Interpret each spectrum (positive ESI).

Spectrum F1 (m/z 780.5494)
- 124.9982; 420 C2H6O4P+
- 146.9793; 2282
- 184.0722; 9999 C5H15NO4P+
- 185.0730; 846
- 573.4860; 716 C37H65O4+
- 595.4651; 1211
- 597.4821; 444
- 719.4497; 825
- 720.4696; 519
- 778.5407; 837
Annotation: Ion C44H79NO8P+, likely [M+H]+ of C44H78NO8P; structure open. (p = 0.94). Retention 9.6 min.

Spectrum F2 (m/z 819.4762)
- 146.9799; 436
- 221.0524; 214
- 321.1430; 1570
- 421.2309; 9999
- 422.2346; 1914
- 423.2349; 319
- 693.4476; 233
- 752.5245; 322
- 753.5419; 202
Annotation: The ion is C36H78NaO14P2+. Likely class: Organic phosphoric acids and derivatives. (p = 0.99). Retention 9.6 min.

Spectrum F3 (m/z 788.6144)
- 184.0185; 205
- 184.0702; 9999
- 185.0751; 882
- 211.0934; 604 C11H15O4+
- 421.2291; 263
- 422.2357; 220
- 505.3428; 417
- 531.3600; 358
- 786.6066; 439
- 788.6089; 1175 C44H87NO8P+ precursor
Annotation: Lipid: PC 36:1 (C44H86NO8P, [M+H]+). Retention 10.8 min.

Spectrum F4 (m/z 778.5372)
- 146.9803; 9911
- 184.0720; 9999 C5H15NO4P+
- 421.2360; 5170
- 573.4854; 3508 C37H65O4+
- 574.4766; 1639 C36H64NO4+
- 595.4718; 7841 C39H63O4+ (loss of C5H14NO4P)
- 596.4506; 1720
- 596.4808; 1600
- 719.4637; 3105 C41H68O8P+ (loss of C3H9N)
- 778.5273; 3271 C44H77NO8P+ precursor
Annotation: Ion C44H77NO8P+, likely [M+H]+ of C44H76NO8P; structure open. Likely class: Glycerophospholipids. (p = 0.91). Retention 11.2 min.

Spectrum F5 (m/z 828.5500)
- 146.9794; 7563
- 184.0717; 1722
- 226.9506; 2165
- 623.5013; 2084
- 645.4822; 9999
- 646.4858; 4477
- 647.4930; 1186
- 769.4772; 4799 C43H71NaO8P+ (loss of C3H9N)
- 770.4752; 2192 C42H70NNaO8P+ (loss of C4H10)
- 828.5425; 4118 C46H80NNaO8P+ precursor
Annotation: The ion is C46H80NNaO8P+. (p = 0.98). Retention 12.2 min.

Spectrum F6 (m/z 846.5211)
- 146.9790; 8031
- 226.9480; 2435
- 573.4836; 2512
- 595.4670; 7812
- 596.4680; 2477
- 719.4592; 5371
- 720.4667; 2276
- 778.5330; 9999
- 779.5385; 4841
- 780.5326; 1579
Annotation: The ion is C45H78NNaO10P+. This ion alone may not settle the call. (p = 0.91). Retention 12.2 min.

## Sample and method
Source given for the study: animalia
Mass spectrometer: maXis
Preparation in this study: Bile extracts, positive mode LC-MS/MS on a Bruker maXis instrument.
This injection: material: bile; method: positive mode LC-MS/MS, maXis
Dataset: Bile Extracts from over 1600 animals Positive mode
